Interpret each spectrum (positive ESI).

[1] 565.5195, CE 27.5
MAIN PEAKS [over 25%]:
565.5195 [C36H69O4+ (precursor)] / 123.1171 / 109.1016 [C8H13+] / 97.1017 [C7H13+] / 95.0860 [C7H11+] / 85.1018 [C6H13+] / 83.0862 [C6H11+] / 81.0705 [C6H9+] / 71.0863 [C5H11+] / 69.0706 [C5H9+] / 57.0707 [C4H9+]
OTHER PEAKS [up to 25%]:
310.3105 / 282.2794 / 239.2371 [C16H31O+] / 151.1483 [C11H19+] / 137.1326 [C10H17+] / 125.1328 [C9H17+] / 111.1172 [C8H15+] / 99.1173 [C7H15+] / 67.0550 [C5H7+] / 59.0500 / 55.0550 [C4H7+]
Interpretation: Ion formula C36H69O4+; adduct and structure open. (p = 0.93). Retention time: 22.3 min.

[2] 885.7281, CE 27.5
MAIN PEAKS [over 25%]:
628.5385 / 109.1017 [C8H13+] / 97.1017 [C7H13+] / 95.0861 [C7H11+] / 85.1018 [C6H13+] / 83.0862 [C6H11+] / 81.0706 [C6H9+] / 71.0863 [C5H11+] / 69.0707 [C5H9+] / 67.0550 [C5H7+]
OTHER PEAKS [up to 25%]:
627.5353 / 600.5073 / 135.1171 / 133.1014 [C10H13+] / 131.0858 [C10H11+] / 123.1171 / 121.1015 / 119.0858 [C9H11+] / 107.0859 [C8H11+] / 105.0704 [C8H9+] / 93.0704 [C7H9+] / 91.0548 [C7H7+]
Interpretation: Best ion formula, uncertain: C54H102KO6+. Retention time: 22.4 min.

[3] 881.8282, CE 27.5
MAIN PEAKS [over 25%]:
625.5171 / 608.5615 / 607.5576 / 599.5014 [C34H67N2O6+] / 582.5447 / 581.5417 / 580.5333 [C36H70NO4+] / 579.5273 / 578.5227 / 577.5195 [C32H69N2O6+] / 123.1171 / 111.1172 [C8H15+] / 109.1016 [C8H13+] / 97.1017 [C7H13+] / 96.0894 / 95.0861 [C7H11+] / 85.1018 [C6H13+] / 83.0862 [C6H11+] / 81.0705 [C6H9+] / 71.0863 [C5H11+] / 69.0706 [C5H9+] / 67.0550 [C5H7+]
Interpretation: Ion formula C54H109N2O6+; adduct and structure open. This ion alone may not settle the call. (p = 0.98). Retention time: 22.5 min.

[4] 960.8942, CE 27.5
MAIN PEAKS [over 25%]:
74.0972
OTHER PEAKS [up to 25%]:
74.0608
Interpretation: Ion formula C61H118NO6+; adduct and structure open. (p = 0.92). Retention time: 22.7 min.

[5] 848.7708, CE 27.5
MAIN PEAKS [over 25%]:
577.5196 [C37H69O4+] / 551.5040 [C35H67O4+] / 109.1016 [C8H13+] / 95.0860 [C7H11+] / 83.0861 [C6H11+] / 81.0705 [C6H9+] / 71.0863 [C5H11+]
OTHER PEAKS [up to 25%]:
605.5497 / 549.4885 [C35H65O4+] / 265.2527 / 239.2371 [C16H31O+] / 151.1482 [C11H19+] / 149.1326 [C11H17+] / 137.1326 [C10H17+] / 135.1170 / 123.1171 / 121.1015 / 111.1172 [C8H15+] / 97.1017 [C7H13+] / 85.1018 [C6H13+] / 69.0706 [C5H9+] / 67.0550 [C5H7+]
Interpretation: Likely formula C53H98O6 ([M+NH4]+, ion C53H102NO6+). (p = 0.99). Retention time: 23.0 min.

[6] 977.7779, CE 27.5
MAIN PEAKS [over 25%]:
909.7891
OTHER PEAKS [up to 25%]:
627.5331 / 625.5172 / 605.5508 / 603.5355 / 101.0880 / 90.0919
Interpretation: No confident match or formula. Retention time: 23.0 min.

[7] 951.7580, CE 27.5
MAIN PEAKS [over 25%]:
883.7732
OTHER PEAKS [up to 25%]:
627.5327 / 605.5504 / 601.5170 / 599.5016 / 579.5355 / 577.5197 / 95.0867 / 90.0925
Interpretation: No annotation. Retention time: 23.1 min.

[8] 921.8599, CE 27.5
MAIN PEAKS [over 25%]:
622.5779 [C39H76NO4+] / 621.5738 / 620.5676 / 619.5601 / 607.5579 / 606.5503 [C38H72NO4+] / 605.5437 / 135.1170 / 123.1172 / 121.1015 / 111.1173 [C8H15+] / 109.1016 [C8H13+] / 97.1017 [C7H13+] / 96.0894 / 95.0861 [C7H11+] / 85.1018 [C6H13+] / 83.0862 [C6H11+] / 81.0705 [C6H9+] / 71.0863 [C5H11+] / 69.0706 [C5H9+] / 67.0550 [C5H7+]
OTHER PEAKS [up to 25%]:
608.5607
Interpretation: Ion formula C57H113N2O6+; adduct and structure open. This ion alone may not settle the call. (p = 0.98). Retention time: 23.3 min.

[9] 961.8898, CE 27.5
MAIN PEAKS [over 25%]:
662.6079 / 661.6047 [C42H79NO4+•] / 660.6010 / 634.5779 [C40H76NO4+] / 633.5735 [C40H75NO4+•] / 606.5449 / 605.5419 [C38H71NO4+•] / 604.5385 / 266.2561 / 135.1170 / 121.1015 / 111.1172 [C8H15+] / 109.1016 [C8H13+] / 97.1017 [C7H13+] / 95.0860 [C7H11+] / 83.0861 [C6H11+] / 81.0705 [C6H9+] / 69.0706 [C5H9+] / 67.0550 [C5H7+]
OTHER PEAKS [up to 25%]:
632.5698 / 265.2527 / 96.0894
Interpretation: Ion formula C60H117N2O6+; adduct and structure open. This ion alone may not settle the call. (p = 0.95). Retention time: 23.3 min.

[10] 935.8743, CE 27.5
MAIN PEAKS [over 25%]:
636.5926 / 635.5890 / 634.5822 [C40H76NO4+] / 633.5744 [C40H75NO4+•] / 608.5605 / 607.5574 / 606.5522 / 605.5448 / 135.1170 / 123.1171 / 121.1015 / 111.1172 [C8H15+] / 109.1016 [C8H13+] / 97.1016 [C7H13+] / 96.0894 / 95.0860 [C7H11+] / 85.1017 [C6H13+] / 83.0861 [C6H11+] / 81.0705 [C6H9+] / 71.0862 [C5H11+] / 69.0706 [C5H9+] / 67.0550 [C5H7+]
Interpretation: Ion formula C58H115N2O6+; adduct and structure open. This ion alone may not settle the call. (p = 0.95). Retention time: 23.6 min.

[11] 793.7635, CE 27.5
MAIN PEAKS [over 25%]:
85.1018 [C6H13+] / 71.0863 [C5H11+] / 57.0708 [C4H9+]
OTHER PEAKS [up to 25%]:
565.5563 / 551.5045 [C35H67O4+] / 537.5249 [C35H69O3+] / 523.4729 [C33H63O4+] / 127.1484 / 123.1172 / 113.1329 [C8H17+] / 109.1016 [C8H13+] / 99.1173 [C7H15+] / 99.0810 [C6H11O+] / 97.1017 [C7H13+] / 95.0861 [C7H11+] / 83.0862 [C6H11+] / 81.0706 [C6H9+] / 69.0706 [C5H9+] / 57.0344 [C3H5O+]
Interpretation: Likely formula C51H100O5 ([M+H]+, ion C51H101O5+). (p = 0.92). Retention time: 23.6 min.

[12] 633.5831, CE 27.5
MAIN PEAKS [over 25%]:
633.5820 [C41H77O4+ (precursor)] / 135.1170 / 123.1172 / 121.1015 / 111.1173 [C8H15+] / 109.1016 [C8H13+] / 97.1017 [C7H13+] / 95.0861 [C7H11+] / 85.1018 [C6H13+] / 83.0862 [C6H11+] / 81.0705 [C6H9+] / 71.0863 [C5H11+] / 69.0706 [C5H9+] / 67.0550 [C5H7+] / 57.0707 [C4H9+]
OTHER PEAKS [up to 25%]:
265.2528 / 149.1327 [C11H17+] / 137.1327 [C10H17+] / 125.1328 [C9H17+] / 107.0860 [C8H11+] / 93.0705 [C7H9+] / 55.0551 [C4H7+]
Interpretation: Ion formula C41H77O4+; adduct and structure open. (p = 0.93). Retention time: 23.6 min.

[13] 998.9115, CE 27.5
MAIN PEAKS [over 25%]:
913.8105 [C58H107NO6+•] / 701.6445 / 699.6292 / 601.5196 [C39H69O4+] / 265.2527 / 135.1170 / 123.1171 / 121.1015 / 111.1172 [C8H15+] / 109.1016 [C8H13+] / 97.1017 [C7H13+] / 95.0861 [C7H11+] / 83.0862 [C6H11+] / 81.0706 [C6H9+] / 69.0707 [C5H9+]
OTHER PEAKS [up to 25%]:
363.3623 / 263.2372 [C18H31O+] / 149.1327 [C11H17+] / 137.1326 [C10H17+] / 107.0859 [C8H11+] / 93.0704 [C7H9+] / 82.9455
Interpretation: Ion formula C64H120NO6+; adduct and structure open. (p = 0.99). Retention time: 23.8 min.

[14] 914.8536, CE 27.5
MAIN PEAKS [over 25%]:
631.5582 [C40H73NO4+•] / 630.5443 / 629.5443 / 628.5370 / 608.5625 [C38H74NO4+] / 607.5583 / 606.5540 / 601.5193 / 135.1171 / 123.1172 / 121.1015 / 109.1016 [C8H13+] / 97.1017 [C7H13+] / 95.0861 [C7H11+] / 85.1018 [C6H13+] / 83.0862 [C6H11+] / 81.0706 [C6H9+] / 71.0863 [C5H11+] / 69.0707 [C5H9+] / 67.0550 [C5H7+]
OTHER PEAKS [up to 25%]:
265.2529 [C18H33O+] / 111.1172 [C8H15+]
Interpretation: Ion formula C59H112NO5+; adduct and structure open. This ion alone may not settle the call. (p = 0.98). Retention time: 23.8 min.

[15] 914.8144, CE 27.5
MAIN PEAKS [over 25%]:
914.8146 [C58H108NO6+ (precursor)]
OTHER PEAKS [up to 25%]:
631.5555 [C40H73NO4+•] / 630.5446 / 629.5439 / 628.5364 / 610.5775 [C38H76NO4+] / 609.5727 / 608.5625 [C38H74NO4+] / 607.5580 / 606.5535 / 601.5197 [C39H69O4+] / 123.1172 / 121.1016 / 109.1017 [C8H13+] / 97.1017 [C7H13+] / 95.0861 [C7H11+] / 85.1018 [C6H13+] / 83.0862 [C6H11+] / 81.0706 [C6H9+] / 71.0863 [C5H11+] / 69.0706 [C5H9+] / 67.0550 [C5H7+]
Interpretation: The ion is best explained as C58H108NO6+. Retention time: 24.1 min.

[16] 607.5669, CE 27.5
MAIN PEAKS [over 25%]:
607.5665 [C39H75O4+ (precursor)] / 123.1172 / 109.1016 [C8H13+] / 97.1017 [C7H13+] / 95.0861 [C7H11+] / 85.1018 [C6H13+] / 83.0862 [C6H11+] / 81.0705 [C6H9+] / 71.0863 [C5H11+] / 57.0707 [C4H9+]
OTHER PEAKS [up to 25%]:
267.2687 [C18H35O+] / 151.1483 [C11H19+] / 137.1326 [C10H17+] / 125.1328 [C9H17+] / 111.1173 [C8H15+] / 99.1173 [C7H15+] / 69.0706 [C5H9+] / 67.0550 [C5H7+] / 55.0551 [C4H7+]
Interpretation: Ion formula C39H75O4+; adduct and structure open. (p = 1.00). Retention time: 24.1 min.

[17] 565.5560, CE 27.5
MAIN PEAKS [over 25%]:
85.1018 [C6H13+] / 71.0863 [C5H11+] / 57.0708 [C4H9+]
OTHER PEAKS [up to 25%]:
310.3109 / 282.2794 / 113.1329 [C8H17+] / 109.1017 [C8H13+] / 99.1173 [C7H15+] / 99.0810 [C6H11O+] / 97.1017 [C7H13+] / 95.0861 [C7H11+] / 83.0862 [C6H11+] / 81.0706 [C6H9+] / 69.0706 / 57.0344 [C3H5O+]
Interpretation: Level 4: C37H73O3+. Retention time: 24.2 min.

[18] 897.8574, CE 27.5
MAIN PEAKS [over 25%]:
629.5487 [C36H73N2O6+] / 613.5173 / 610.5763 / 609.5734 / 607.5665 / 596.5609 / 595.5580 / 594.5545 / 591.5355 [C33H71N2O6+] / 137.1328 [C10H17+] / 123.1172 / 111.1172 [C8H15+] / 109.1016 [C8H13+] / 97.1018 [C7H13+] / 95.0861 [C7H11+] / 85.1019 [C6H13+] / 83.0862 [C6H11+] / 81.0706 [C6H9+] / 71.0863 [C5H11+] / 69.0707 [C5H9+] / 67.0551 [C5H7+]
OTHER PEAKS [up to 25%]:
96.0895
Interpretation: Ion formula C55H113N2O6+; adduct and structure open. This ion alone may not settle the call. (p = 0.92). Retention time: 24.3 min.

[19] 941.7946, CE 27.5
MAIN PEAKS [over 25%]:
656.5699 / 123.1172 / 109.1016 [C8H13+] / 97.1018 [C7H13+] / 96.9653 / 95.0860 [C7H11+] / 85.1019 [C6H13+] / 81.0705 [C6H9+] / 80.9485 / 71.0863 [C5H11+] / 69.0706 [C5H9+] / 65.9127 / 65.9108
OTHER PEAKS [up to 25%]:
883.8040 / 856.7460 [C57H101KO2+•] / 628.5341 / 135.1171 / 99.0808 [C6H11O+] / 96.9620 / 83.0861 [C6H11+] / 69.0454 / 67.0551 [C5H7+]
Interpretation: Best ion formula, uncertain: C58H110KO6+. Retention time: 24.4 min.

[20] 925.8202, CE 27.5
MAIN PEAKS [over 25%]:
925.8209 [C58H110NaO6+ (precursor)]
OTHER PEAKS [up to 25%]:
669.5800 [C42H78NaO4+] / 655.5645 [C41H76NaO4+] / 647.5979 / 643.5641 [C40H76NaO4+] / 641.5485 [C40H74NaO4+] / 627.5327 / 621.5822 / 619.5668 / 605.5511 / 599.5013 / 123.1172 / 111.1173 [C8H15+] / 109.1016 [C8H13+] / 102.8687 / 97.1011 [C7H13+] / 95.0855 [C7H11+] / 85.1012 [C6H13+] / 83.0856 [C6H11+] / 81.0700 [C6H9+] / 71.0858 [C5H11+] / 69.0702 [C5H9+]
Interpretation: Best ion formula, uncertain: C58H110NaO6+. Retention time: 24.4 min.

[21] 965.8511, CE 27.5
MAIN PEAKS [over 25%]:
965.8525 [C61H114NaO6+ (precursor)]
OTHER PEAKS [up to 25%]:
683.5956 [C43H80NaO4+] / 661.6137 / 655.5645 [C41H76NaO4+] / 653.5490 [C41H74NaO4+] / 625.5175 [C39H70NaO4+] / 603.5355 / 265.2529 [C18H33O+] / 149.1327 [C11H17+] / 135.1171 / 123.1172 / 121.1015 / 111.1173 [C8H15+] / 109.1016 [C8H13+] / 97.1017 [C7H13+] / 95.0856 [C7H11+] / 85.1013 [C6H13+] / 83.0857 [C6H11+] / 81.0701 [C6H9+] / 71.0858 [C5H11+] / 69.0702 [C5H9+] / 67.0546 [C5H7+]
Interpretation: Likely formula C61H114O6 ([M+Na]+, ion C61H114NaO6+). (p = 0.91). Retention time: 24.6 min.

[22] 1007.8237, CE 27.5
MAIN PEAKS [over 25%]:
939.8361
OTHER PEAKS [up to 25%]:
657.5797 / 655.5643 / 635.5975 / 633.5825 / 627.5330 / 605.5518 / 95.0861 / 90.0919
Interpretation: Not annotated. Retention time: 24.8 min.

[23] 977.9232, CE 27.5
MAIN PEAKS [over 25%]:
678.6396 / 677.6360 / 676.6321 / 606.5465 [C38H72NO4+] / 605.5422 [C38H71NO4+•] / 604.5389 / 135.1171 / 121.1015 / 109.1016 [C8H13+] / 97.1018 [C7H13+] / 95.0861 [C7H11+] / 83.0862 [C6H11+] / 81.0706 [C6H9+] / 71.0863 [C5H11+] / 69.0706 [C5H9+]
OTHER PEAKS [up to 25%]:
266.2564 / 265.2529 [C18H33O+] / 123.1172 / 111.1173 [C8H15+] / 110.1050 / 96.0895 / 85.1018 [C6H13+]
Interpretation: Ion formula C61H121N2O6+; adduct and structure open. This ion alone may not settle the call. (p = 0.98). Retention time: 25.0 min.

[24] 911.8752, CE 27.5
MAIN PEAKS [over 25%]:
610.5766 / 609.5734 / 608.5703 / 109.1016 [C8H13+] / 97.1017 [C7H13+] / 95.0861 [C7H11+] / 85.1019 [C6H13+] / 83.0862 [C6H11+] / 81.0706 [C6H9+] / 71.0863 [C5H11+]
OTHER PEAKS [up to 25%]:
638.6074 / 637.6046 / 607.5667 / 581.5422 / 123.1172 / 111.1173 [C8H15+] / 110.1050 / 96.0895 / 86.1052 / 72.0897 / 69.0707 [C5H9+] / 67.0550 [C5H7+]
Interpretation: Ion formula C56H115N2O6+; adduct and structure open. This ion alone may not settle the call. (p = 0.96). Retention time: 25.1 min.

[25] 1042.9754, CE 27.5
MAIN PEAKS [over 25%]:
743.6919 [C49H91O4+] / 687.6295 [C45H83O4+] / 659.5983 [C43H79O4+] / 603.5357 [C39H71O4+] / 265.2529 [C18H33O+] / 109.1017 [C8H13+] / 97.1018 [C7H13+] / 95.0861 [C7H11+] / 83.0862 [C6H11+] / 81.0706 [C6H9+]
OTHER PEAKS [up to 25%]:
715.6600 / 631.5667 [C41H75O4+] / 405.4106 [C28H53O+] / 247.2423 [C18H31+] / 149.1328 [C11H17+] / 137.1328 [C10H17+] / 135.1171 / 123.1173 / 121.1016 / 111.1173 [C8H15+] / 96.9637 / 85.1018 [C6H13+]
Interpretation: Best ion formula, uncertain: C67H128NO6+. Retention time: 25.9 min.

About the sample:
Species: Homo sapiens
Acquired on: Thermo Q Exactive Orbitrap
Sample metadata: extract: hexane phase (neutral lipids); material: adipose tissue; clinical group: healthy; extraction phase: HEX; sample source: Abdominal WAT; chromatography: Reversed phase; Thermo Accucore C18 (150 x 2.1mm,2.6um)
Dataset: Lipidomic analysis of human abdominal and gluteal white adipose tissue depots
